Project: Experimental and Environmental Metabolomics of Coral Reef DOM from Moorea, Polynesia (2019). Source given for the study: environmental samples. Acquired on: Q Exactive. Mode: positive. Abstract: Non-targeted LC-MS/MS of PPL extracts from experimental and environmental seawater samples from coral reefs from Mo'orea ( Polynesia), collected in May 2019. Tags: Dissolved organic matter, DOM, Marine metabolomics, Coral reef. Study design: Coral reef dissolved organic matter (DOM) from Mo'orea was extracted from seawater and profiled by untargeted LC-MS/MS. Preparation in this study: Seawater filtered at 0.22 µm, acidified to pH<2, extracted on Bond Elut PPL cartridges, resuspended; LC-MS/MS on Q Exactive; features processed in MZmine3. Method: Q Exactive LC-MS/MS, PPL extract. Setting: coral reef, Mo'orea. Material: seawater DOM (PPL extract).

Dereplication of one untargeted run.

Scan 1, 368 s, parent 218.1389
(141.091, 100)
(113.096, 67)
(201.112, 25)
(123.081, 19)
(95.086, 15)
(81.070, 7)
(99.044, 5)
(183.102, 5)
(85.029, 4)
Composition C10H20NO4+; not identified further.
Assigned peaks: 81.070: C6H9+; 85.029: C4H5O2+; 95.086: C7H11+; 99.044: C5H7O2+; 113.096: C7H13O+; 123.081: C8H11O+ (loss of C2H9NO3); 141.091: C8H13O2+ (loss of C2H7NO2); 183.102: C10H15O3+ (loss of H2O + NH3); 201.112: C10H17O4+ (loss of NH3)

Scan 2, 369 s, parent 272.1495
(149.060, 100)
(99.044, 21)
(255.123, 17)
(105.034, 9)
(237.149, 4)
C13H22NO5+; most likely C13H18O5 as [M+NH4]+. No structure assigned.
Assigned peaks: 99.044: C5H7O2+; 105.034: C7H5O+; 149.060: C9H9O2+; 255.123: C13H19O5+ (loss of NH3)

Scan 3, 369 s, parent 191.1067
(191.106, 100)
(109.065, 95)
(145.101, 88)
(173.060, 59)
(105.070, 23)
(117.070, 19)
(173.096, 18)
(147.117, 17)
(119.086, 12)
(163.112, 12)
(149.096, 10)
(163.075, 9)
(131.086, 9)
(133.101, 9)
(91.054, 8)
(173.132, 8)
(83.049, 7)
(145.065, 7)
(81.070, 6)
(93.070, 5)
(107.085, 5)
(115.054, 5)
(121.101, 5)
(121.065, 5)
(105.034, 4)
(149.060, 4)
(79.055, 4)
Composition C12H15O2+; not identified further.
Assigned peaks: 79.055: C6H7+; 81.070: C6H9+; 83.049: C5H7O+; 91.054: C7H7+; 93.070: C7H9+ (loss of C5H6O2); 105.034: C7H5O+ (loss of C5H10O); 105.070: C8H9+ (loss of C4H6O2); 107.085: C8H11+ (loss of C4H4O2); 109.065: C7H9O+ (loss of C5H6O); 115.054: C9H7+ (loss of C3H8O2); 117.070: C9H9+ (loss of C3H6O2); 119.086: C9H11+ (loss of C3H4O2); 121.065: C8H9O+ (loss of C4H6O); 121.101: C9H13+ (loss of C3H2O2); 131.086: C10H11+ (loss of C2H4O2); 133.101: C10H13+ (loss of C2H2O2); 145.065: C10H9O+ (loss of C2H6O); 145.101: C11H13+ (loss of CH2O2); 147.117: C11H15+ (loss of CO2); 149.060: C9H9O2+ (loss of C3H6); 149.096: C10H13O+ (loss of C2H2O); 163.075: C10H11O2+ (loss of C2H4); 163.112: C11H15O+ (loss of CO); 173.096: C12H13O+ (loss of H2O); 191.106: precursor

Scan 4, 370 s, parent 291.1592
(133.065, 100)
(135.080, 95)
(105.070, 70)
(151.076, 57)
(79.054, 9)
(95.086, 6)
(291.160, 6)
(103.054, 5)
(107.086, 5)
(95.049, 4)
Composition C17H23O4+; not identified further.
Assigned peaks: 79.054: C6H7+; 95.049: C6H7O+; 95.086: C7H11+; 103.054: C8H7+; 105.070: C8H9+; 107.086: C8H11+; 133.065: C9H9O+; 135.080: C9H11O+; 151.076: C9H11O2+; 291.160: precursor

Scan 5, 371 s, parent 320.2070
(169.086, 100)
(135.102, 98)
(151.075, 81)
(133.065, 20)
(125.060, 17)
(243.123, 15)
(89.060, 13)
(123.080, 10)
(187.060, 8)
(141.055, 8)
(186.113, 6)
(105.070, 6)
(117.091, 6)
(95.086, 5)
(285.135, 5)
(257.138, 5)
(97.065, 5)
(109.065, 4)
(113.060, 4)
Composition C15H30NO6+; not identified further.
Assigned peaks: 89.060: C4H9O2+; 95.086: C7H11+; 97.065: C6H9O+; 105.070: C8H9+; 109.065: C7H9O+; 113.060: C6H9O2+; 117.091: C6H13O2+; 123.080: C8H11O+; 125.060: C7H9O2+; 133.065: C9H9O+; 135.102: C6H15O3+; 141.055: C7H9O3+; 151.075: C9H11O2+; 169.086: C9H13O3+; 186.113: C9H16NO3+; 243.123: C12H19O5+ (loss of C3H11NO); 257.138: C13H21O5+ (loss of C2H9NO)

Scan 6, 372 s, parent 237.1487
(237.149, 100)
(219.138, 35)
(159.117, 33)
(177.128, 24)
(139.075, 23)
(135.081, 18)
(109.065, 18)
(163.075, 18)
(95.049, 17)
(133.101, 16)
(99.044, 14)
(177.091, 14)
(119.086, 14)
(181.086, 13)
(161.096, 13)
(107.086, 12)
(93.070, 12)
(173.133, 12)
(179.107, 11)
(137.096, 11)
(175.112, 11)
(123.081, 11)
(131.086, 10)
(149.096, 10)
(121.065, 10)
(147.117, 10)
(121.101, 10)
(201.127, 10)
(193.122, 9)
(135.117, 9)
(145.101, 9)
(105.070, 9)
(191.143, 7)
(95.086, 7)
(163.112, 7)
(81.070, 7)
Level 3: related to the [M+H-2H2O]+ ion of Dihydroartemisinin, CC1CCC2C(C)C(O)OC3OC4(C)CCC1C32OO4, with -C (-12.0000 Da). That gives C14H21O3+. The formula is firmer than the structure.
Assigned peaks: 81.070: C6H9+; 93.070: C7H9+; 95.049: C6H7O+; 95.086: C7H11+; 105.070: C8H9+; 107.086: C8H11+; 109.065: C7H9O+; 119.086: C9H11+; 121.065: C8H9O+; 121.101: C9H13+; 123.081: C8H11O+; 131.086: C10H11+; 133.101: C10H13+; 135.081: C9H11O+; 135.117: C10H15+; 137.096: C9H13O+; 139.075: C8H11O2+ (loss of C6H10O); 145.101: C11H13+ (loss of C3H8O3); 147.117: C11H15+ (loss of C3H6O3); 149.096: C10H13O+ (loss of C4H8O2); 159.117: C12H15+ (loss of C2H6O3); 161.096: C11H13O+ (loss of C3H8O2); 163.112: C11H15O+ (loss of C3H6O2); 173.133: C13H17+ (loss of CH2O2 + H2O); 175.112: C12H15O+ (loss of C2H6O2); 177.128: C12H17O+ (loss of C2H4O2); 179.107: C11H15O2+ (loss of C3H6O); 191.143: C13H19O+ (loss of CH2O2); 201.127: C14H17O+ (loss of 2 H2O); 219.138: C14H19O2+ (loss of H2O); 237.149: precursor

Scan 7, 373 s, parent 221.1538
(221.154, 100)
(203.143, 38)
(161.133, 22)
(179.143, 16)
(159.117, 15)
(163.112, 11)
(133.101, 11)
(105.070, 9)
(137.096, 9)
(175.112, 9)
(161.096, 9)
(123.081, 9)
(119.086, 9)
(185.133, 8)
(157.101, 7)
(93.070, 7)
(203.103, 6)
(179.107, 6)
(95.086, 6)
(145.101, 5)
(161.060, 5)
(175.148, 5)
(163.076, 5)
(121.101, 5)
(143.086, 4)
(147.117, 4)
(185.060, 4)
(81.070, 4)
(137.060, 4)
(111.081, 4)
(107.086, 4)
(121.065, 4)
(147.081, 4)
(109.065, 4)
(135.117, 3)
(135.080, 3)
Composition C14H21O2+; not identified further.
Assigned peaks: 81.070: C6H9+; 93.070: C7H9+; 95.086: C7H11+; 105.070: C8H9+; 107.086: C8H11+; 109.065: C7H9O+; 111.081: C7H11O+; 119.086: C9H11+; 121.065: C8H9O+; 121.101: C9H13+; 123.081: C8H11O+ (loss of C6H10O); 133.101: C10H13+ (loss of C4H8O2); 135.080: C9H11O+ (loss of C5H10O); 135.117: C10H15+ (loss of C4H6O2); 137.060: C8H9O2+ (loss of C6H12); 137.096: C9H13O+ (loss of C5H8O); 143.086: C11H11+ (loss of C3H10O2); 145.101: C11H13+ (loss of C3H8O2); 147.081: C10H11O+ (loss of C4H10O); 147.117: C11H15+ (loss of C3H6O2); 157.101: C12H13+ (loss of C2H8O2); 159.117: C12H15+ (loss of C2H6O2); 161.096: C11H13O+ (loss of C3H8O); 161.133: C12H17+ (loss of C2H4O2); 163.076: C10H11O2+ (loss of C4H10); 163.112: C11H15O+ (loss of C3H6O); 175.112: C12H15O+ (loss of C2H6O); 175.148: C13H19+ (loss of CH2O2); 179.107: C11H15O2+ (loss of C3H6); 179.143: C12H19O+ (loss of C2H2O); 185.133: C14H17+ (loss of 2 H2O); 203.143: C14H19O+ (loss of H2O); 221.154: precursor

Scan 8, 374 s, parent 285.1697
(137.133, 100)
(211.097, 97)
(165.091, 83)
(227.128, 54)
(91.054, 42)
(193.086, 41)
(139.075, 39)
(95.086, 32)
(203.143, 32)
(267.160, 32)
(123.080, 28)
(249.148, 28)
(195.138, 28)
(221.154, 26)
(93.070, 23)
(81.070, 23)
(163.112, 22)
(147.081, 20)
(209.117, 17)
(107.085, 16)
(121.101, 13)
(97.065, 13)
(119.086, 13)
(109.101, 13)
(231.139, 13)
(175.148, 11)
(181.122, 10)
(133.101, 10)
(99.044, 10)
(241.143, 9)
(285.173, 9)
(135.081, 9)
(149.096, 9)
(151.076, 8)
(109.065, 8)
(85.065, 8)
C15H25O5+; most likely C15H24O5 as [M+H]+. No structure assigned.
Assigned peaks: 81.070: C6H9+; 85.065: C5H9O+; 91.054: C7H7+; 93.070: C7H9+; 95.086: C7H11+; 97.065: C6H9O+; 99.044: C5H7O2+; 107.085: C8H11+; 109.065: C7H9O+; 109.101: C8H13+; 119.086: C9H11+; 121.101: C9H13+; 123.080: C8H11O+; 133.101: C10H13+; 135.081: C9H11O+; 137.133: C10H17+; 139.075: C8H11O2+; 147.081: C10H11O+; 149.096: C10H13O+; 151.076: C9H11O2+; 163.112: C11H15O+; 165.091: C10H13O2+; 175.148: C13H19+; 181.122: C11H17O2+; 195.138: C12H19O2+ (loss of C3H6O3); 203.143: C14H19O+ (loss of CH6O4); 209.117: C12H17O3+ (loss of C3H8O2); 211.097: C11H15O4+ (loss of C4H10O); 221.154: C14H21O2+ (loss of CH2O2 + H2O); 227.128: C12H19O4+ (loss of C3H6O); 231.139: C15H19O2+ (loss of 3 H2O); 241.143: C13H21O4+ (loss of C2H4O); 249.148: C15H21O3+ (loss of 2 H2O); 267.160: C15H23O4+ (loss of H2O); 285.173: precursor

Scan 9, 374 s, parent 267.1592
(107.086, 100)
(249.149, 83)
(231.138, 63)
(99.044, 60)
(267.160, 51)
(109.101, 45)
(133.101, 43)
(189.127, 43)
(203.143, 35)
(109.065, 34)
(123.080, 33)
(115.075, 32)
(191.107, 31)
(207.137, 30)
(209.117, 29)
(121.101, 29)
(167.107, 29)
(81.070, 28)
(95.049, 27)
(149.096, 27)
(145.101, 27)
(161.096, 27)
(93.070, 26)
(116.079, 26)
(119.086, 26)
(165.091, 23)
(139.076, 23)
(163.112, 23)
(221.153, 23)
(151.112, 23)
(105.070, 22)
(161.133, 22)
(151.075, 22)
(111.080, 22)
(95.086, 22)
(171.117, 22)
Composition C15H23O4+; not identified further.
Assigned peaks: 81.070: C6H9+; 93.070: C7H9+; 95.049: C6H7O+; 95.086: C7H11+; 99.044: C5H7O2+; 105.070: C8H9+; 107.086: C8H11+; 109.065: C7H9O+; 109.101: C8H13+; 111.080: C7H11O+; 115.075: C6H11O2+; 119.086: C9H11+; 121.101: C9H13+; 123.080: C8H11O+; 133.101: C10H13+; 139.076: C8H11O2+; 145.101: C11H13+; 149.096: C10H13O+; 151.075: C9H11O2+; 151.112: C10H15O+; 161.096: C11H13O+; 161.133: C12H17+; 163.112: C11H15O+; 165.091: C10H13O2+; 167.107: C10H15O2+; 171.117: C13H15+ (loss of C2H8O4); 189.127: C13H17O+ (loss of C2H6O3); 191.107: C12H15O2+ (loss of C3H8O2); 203.143: C14H19O+ (loss of CH2O2 + H2O); 207.137: C13H19O2+ (loss of C2H4O2); 209.117: C12H17O3+ (loss of C3H6O); 221.153: C14H21O2+ (loss of CH2O2); 231.138: C15H19O2+ (loss of 2 H2O); 249.149: C15H21O3+ (loss of H2O); 267.160: precursor

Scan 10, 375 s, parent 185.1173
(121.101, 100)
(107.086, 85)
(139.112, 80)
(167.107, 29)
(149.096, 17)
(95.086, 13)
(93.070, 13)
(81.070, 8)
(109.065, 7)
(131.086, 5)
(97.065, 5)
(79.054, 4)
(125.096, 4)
Composition C10H17O3+; not identified further.
Assigned peaks: 79.054: C6H7+; 81.070: C6H9+; 93.070: C7H9+ (loss of C3H8O3); 95.086: C7H11+ (loss of C3H6O3); 97.065: C6H9O+ (loss of C4H8O2); 107.086: C8H11+ (loss of C2H6O3); 109.065: C7H9O+ (loss of C3H8O2); 121.101: C9H13+ (loss of CH2O2 + H2O); 125.096: C8H13O+ (loss of C2H4O2); 131.086: C10H11+ (loss of 3 H2O); 139.112: C9H15O+ (loss of CH2O2); 149.096: C10H13O+ (loss of 2 H2O); 167.107: C10H15O2+ (loss of H2O)

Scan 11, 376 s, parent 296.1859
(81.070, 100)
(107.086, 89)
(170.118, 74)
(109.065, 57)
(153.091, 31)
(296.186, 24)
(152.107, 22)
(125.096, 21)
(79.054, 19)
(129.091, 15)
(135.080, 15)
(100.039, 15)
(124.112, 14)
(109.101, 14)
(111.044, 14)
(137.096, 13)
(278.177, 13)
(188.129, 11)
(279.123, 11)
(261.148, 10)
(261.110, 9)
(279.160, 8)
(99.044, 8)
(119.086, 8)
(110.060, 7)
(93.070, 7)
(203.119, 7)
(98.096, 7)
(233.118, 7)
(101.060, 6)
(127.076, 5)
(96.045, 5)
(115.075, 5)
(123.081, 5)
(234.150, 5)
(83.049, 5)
Composition C16H26NO4+; not identified further.
Assigned peaks: 79.054: C6H7+; 81.070: C6H9+; 83.049: C5H7O+; 93.070: C7H9+; 96.045: C5H6NO+; 98.096: C6H12N+; 99.044: C5H7O2+; 100.039: C4H6NO2+; 101.060: C5H9O2+; 107.086: C8H11+; 109.065: C7H9O+; 109.101: C8H13+; 110.060: C6H8NO+; 111.044: C6H7O2+; 115.075: C6H11O2+; 119.086: C9H11+; 123.081: C8H11O+; 124.112: C8H14N+; 125.096: C8H13O+; 127.076: C7H11O2+; 129.091: C7H13O2+; 135.080: C9H11O+; 137.096: C9H13O+; 152.107: C9H14NO+; 153.091: C9H13O2+; 170.118: C9H16NO2+; 188.129: C9H18NO3+; 233.118: C14H17O3+ (loss of C2H9NO); 261.148: C16H21O3+ (loss of H2O + NH3); 296.186: precursor

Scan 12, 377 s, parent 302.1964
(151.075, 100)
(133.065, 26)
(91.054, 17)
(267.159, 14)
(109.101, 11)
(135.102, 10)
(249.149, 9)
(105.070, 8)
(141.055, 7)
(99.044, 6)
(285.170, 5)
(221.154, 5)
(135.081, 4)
Composition C15H28NO5+; not identified further.
Assigned peaks: 91.054: C7H7+; 99.044: C5H7O2+; 105.070: C8H9+; 109.101: C8H13+; 133.065: C9H9O+; 135.081: C9H11O+; 135.102: C6H15O3+; 141.055: C7H9O3+; 151.075: C9H11O2+; 221.154: C14H21O2+ (loss of CH7NO3); 249.149: C15H21O3+ (loss of 2 H2O + NH3); 267.159: C15H23O4+ (loss of H2O + NH3); 285.170: C15H25O5+ (loss of NH3)

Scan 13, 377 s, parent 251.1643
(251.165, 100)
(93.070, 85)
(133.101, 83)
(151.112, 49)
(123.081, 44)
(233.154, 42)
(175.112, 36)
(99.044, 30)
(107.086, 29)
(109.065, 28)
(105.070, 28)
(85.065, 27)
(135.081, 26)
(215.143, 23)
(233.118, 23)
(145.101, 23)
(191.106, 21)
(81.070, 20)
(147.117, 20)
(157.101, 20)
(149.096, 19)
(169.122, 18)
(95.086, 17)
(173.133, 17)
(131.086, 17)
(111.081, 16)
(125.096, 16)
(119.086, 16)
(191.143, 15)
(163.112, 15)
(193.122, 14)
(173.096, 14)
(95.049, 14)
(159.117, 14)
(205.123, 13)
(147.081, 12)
Composition C15H23O3+; not identified further.
Assigned peaks: 81.070: C6H9+; 85.065: C5H9O+; 93.070: C7H9+; 95.049: C6H7O+; 95.086: C7H11+; 99.044: C5H7O2+; 105.070: C8H9+; 107.086: C8H11+; 109.065: C7H9O+; 111.081: C7H11O+; 119.086: C9H11+; 123.081: C8H11O+; 125.096: C8H13O+; 131.086: C10H11+; 133.101: C10H13+; 135.081: C9H11O+; 145.101: C11H13+; 147.081: C10H11O+; 147.117: C11H15+; 149.096: C10H13O+; 151.112: C10H15O+; 157.101: C12H13+ (loss of C3H10O3); 159.117: C12H15+ (loss of C3H8O3); 163.112: C11H15O+ (loss of C4H8O2); 169.122: C10H17O2+ (loss of C5H6O); 173.096: C12H13O+ (loss of C3H10O2); 173.133: C13H17+ (loss of C2H6O3); 175.112: C12H15O+ (loss of C3H8O2); 191.106: C12H15O2+ (loss of C3H8O); 191.143: C13H19O+ (loss of C2H4O2); 193.122: C12H17O2+ (loss of C3H6O); 205.123: C13H17O2+ (loss of C2H6O); 215.143: C15H19O+ (loss of 2 H2O); 233.154: C15H21O2+ (loss of H2O); 251.165: precursor

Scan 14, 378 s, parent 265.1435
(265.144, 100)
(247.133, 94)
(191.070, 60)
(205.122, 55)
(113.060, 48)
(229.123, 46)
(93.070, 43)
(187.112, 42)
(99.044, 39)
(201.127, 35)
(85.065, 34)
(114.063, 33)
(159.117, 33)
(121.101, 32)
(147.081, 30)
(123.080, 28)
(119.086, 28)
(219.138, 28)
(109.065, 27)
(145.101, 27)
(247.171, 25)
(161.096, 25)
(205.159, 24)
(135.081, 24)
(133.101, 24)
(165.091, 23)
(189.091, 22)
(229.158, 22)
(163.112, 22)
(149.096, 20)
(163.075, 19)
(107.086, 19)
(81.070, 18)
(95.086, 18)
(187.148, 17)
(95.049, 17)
Composition C15H21O4+; not identified further.
Assigned peaks: 81.070: C6H9+; 85.065: C5H9O+; 93.070: C7H9+; 95.049: C6H7O+; 95.086: C7H11+; 99.044: C5H7O2+; 107.086: C8H11+; 109.065: C7H9O+; 113.060: C6H9O2+; 119.086: C9H11+; 121.101: C9H13+; 123.080: C8H11O+; 133.101: C10H13+; 135.081: C9H11O+; 145.101: C11H13+; 147.081: C10H11O+; 149.096: C10H13O+; 159.117: C12H15+; 161.096: C11H13O+; 163.075: C10H11O2+; 163.112: C11H15O+; 165.091: C10H13O2+; 187.112: C13H15O+ (loss of C2H6O3); 187.148: C14H19+ (loss of CH2O4); 189.091: C12H13O2+ (loss of C3H8O2); 191.070: C11H11O3+ (loss of C4H10O); 201.127: C14H17O+ (loss of CH2O2 + H2O); 205.122: C13H17O2+ (loss of C2H4O2); 219.138: C14H19O2+ (loss of CH2O2); 229.123: C15H17O2+ (loss of 2 H2O); 247.133: C15H19O3+ (loss of H2O); 265.144: precursor

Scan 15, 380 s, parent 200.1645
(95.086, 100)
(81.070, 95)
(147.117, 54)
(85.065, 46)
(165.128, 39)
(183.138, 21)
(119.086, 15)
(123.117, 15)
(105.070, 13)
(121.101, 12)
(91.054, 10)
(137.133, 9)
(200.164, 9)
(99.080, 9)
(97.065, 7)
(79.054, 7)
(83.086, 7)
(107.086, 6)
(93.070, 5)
Composition C11H22NO2+; not identified further.
Assigned peaks: 79.054: C6H7+; 81.070: C6H9+; 83.086: C6H11+; 85.065: C5H9O+; 91.054: C7H7+; 93.070: C7H9+; 95.086: C7H11+; 97.065: C6H9O+; 99.080: C6H11O+; 105.070: C8H9+ (loss of C3H13NO2); 107.086: C8H11+ (loss of C3H11NO2); 119.086: C9H11+ (loss of C2H11NO2); 121.101: C9H13+ (loss of C2H9NO2); 123.117: C9H15+ (loss of C2H7NO2); 137.133: C10H17+ (loss of CH5NO2); 147.117: C11H15+ (loss of 2 H2O + NH3); 165.128: C11H17O+ (loss of H2O + NH3); 183.138: C11H19O2+ (loss of NH3); 200.164: precursor

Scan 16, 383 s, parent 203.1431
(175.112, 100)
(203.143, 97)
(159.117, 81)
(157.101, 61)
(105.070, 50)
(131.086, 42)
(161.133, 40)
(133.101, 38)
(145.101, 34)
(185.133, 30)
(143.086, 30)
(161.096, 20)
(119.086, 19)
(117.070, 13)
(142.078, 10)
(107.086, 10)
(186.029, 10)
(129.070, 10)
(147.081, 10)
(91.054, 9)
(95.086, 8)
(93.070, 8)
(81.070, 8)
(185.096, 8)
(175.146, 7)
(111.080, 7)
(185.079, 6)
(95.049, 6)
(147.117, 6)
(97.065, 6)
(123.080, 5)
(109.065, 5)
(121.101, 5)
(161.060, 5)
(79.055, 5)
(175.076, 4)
Composition C14H19O+; not identified further.
Assigned peaks: 79.055: C6H7+; 81.070: C6H9+; 91.054: C7H7+; 93.070: C7H9+; 95.049: C6H7O+; 95.086: C7H11+; 97.065: C6H9O+; 105.070: C8H9+ (loss of C6H10O); 107.086: C8H11+ (loss of C6H8O); 109.065: C7H9O+ (loss of C7H10); 111.080: C7H11O+ (loss of C7H8); 117.070: C9H9+ (loss of C5H10O); 119.086: C9H11+ (loss of C5H8O); 121.101: C9H13+ (loss of C5H6O); 123.080: C8H11O+ (loss of C6H8); 129.070: C10H9+ (loss of C4H10O); 131.086: C10H11+ (loss of C4H8O); 133.101: C10H13+ (loss of C4H6O); 142.078: C11H10+•; 143.086: C11H11+ (loss of C3H8O); 145.101: C11H13+ (loss of C3H6O); 147.081: C10H11O+ (loss of C4H8); 147.117: C11H15+ (loss of C3H4O); 157.101: C12H13+ (loss of C2H6O); 159.117: C12H15+ (loss of C2H4O); 161.096: C11H13O+ (loss of C3H6); 161.133: C12H17+ (loss of C2H2O); 175.112: C12H15O+ (loss of C2H4); 185.133: C14H17+ (loss of H2O); 203.143: precursor

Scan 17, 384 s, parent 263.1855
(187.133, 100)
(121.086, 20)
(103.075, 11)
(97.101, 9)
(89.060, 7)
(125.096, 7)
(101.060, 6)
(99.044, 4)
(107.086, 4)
C13H27O5+; most likely C13H26O5 as [M+H]+. No structure assigned.
Candidates for C13H26O5 [M+H]+, with the chance of each: COCCOCCOC(=O)CCCCCCCO (in silico): 17%; other: 83%
Assigned peaks: 89.060: C4H9O2+; 97.101: C7H13+; 99.044: C5H7O2+; 101.060: C5H9O2+; 103.075: C5H11O2+; 107.086: C8H11+; 121.086: C5H13O3+; 125.096: C8H13O+; 187.133: C10H19O3+ (loss of C3H8O2)

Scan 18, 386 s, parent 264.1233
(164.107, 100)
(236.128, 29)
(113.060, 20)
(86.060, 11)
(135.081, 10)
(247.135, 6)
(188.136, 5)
Composition C14H18NO4+; not identified further.
Assigned peaks: 86.060: C4H8NO+; 113.060: C6H9O2+; 135.081: C9H11O+; 164.107: C10H14NO+; 236.128: C13H18NO3+ (loss of CO)
